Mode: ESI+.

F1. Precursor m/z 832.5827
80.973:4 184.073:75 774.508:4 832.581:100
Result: [M+H]+ of PC 40:7, C48H82NO8P (rule-based lipid annotation). Retention time: 856 s.
Fragment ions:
- 80.973 = H2O3P+
- 184.073 = C5H15NO4P+
- 774.508 = C44H73NO8P+ loss of C4H10
- 832.581 = C48H83NO8P+ (precursor)

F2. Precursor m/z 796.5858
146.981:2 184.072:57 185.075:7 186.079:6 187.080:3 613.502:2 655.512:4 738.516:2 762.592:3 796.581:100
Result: C45H83NO8P+; most likely C45H82NO8P as [M+H]+. No structure assigned. Retention time: 874 s.
Fragment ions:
- 184.072 = C5H15NO4P+
- 796.581 = C45H83NO8P+ (precursor)

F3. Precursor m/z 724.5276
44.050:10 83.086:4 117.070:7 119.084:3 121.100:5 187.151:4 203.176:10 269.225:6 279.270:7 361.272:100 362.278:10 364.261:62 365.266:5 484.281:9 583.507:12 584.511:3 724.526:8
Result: C41H75NO7P+; most likely C41H74NO7P as [M+H]+. No structure assigned. Class: Glycerophospholipids. Retention time: 857 s.
Fragment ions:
- 44.050 = C2H6N+
- 83.086 = C6H11+
- 117.070 = C9H9+
- 121.100 = C9H13+
- 269.225 = C20H29+
- 361.272 = C23H37O3+
- 484.281 = C25H43NO6P+
- 583.507 = C39H67O3+
- 724.526 = C41H75NO7P+ (precursor)

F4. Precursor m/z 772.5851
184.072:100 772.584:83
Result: C43H83NO8P+; most likely C43H82NO8P as [M+H]+. No structure assigned. Retention time: 870 s.
Fragment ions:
- 184.072 = C5H15NO4P+
- 772.584 = C43H83NO8P+ (precursor)

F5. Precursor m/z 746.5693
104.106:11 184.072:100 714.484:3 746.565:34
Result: C41H81NO8P+; most likely C41H80NO8P as [M+H]+. No structure assigned. Class: Glycerophospholipids. Retention time: 864 s.
Fragment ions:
- 104.106 = C5H14NO+
- 184.072 = C5H15NO4P+
- 746.565 = C41H81NO8P+ (precursor)

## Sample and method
Sample origin: Homo sapiens
Instrument: 6545 Q-TOF LC/MS
Title: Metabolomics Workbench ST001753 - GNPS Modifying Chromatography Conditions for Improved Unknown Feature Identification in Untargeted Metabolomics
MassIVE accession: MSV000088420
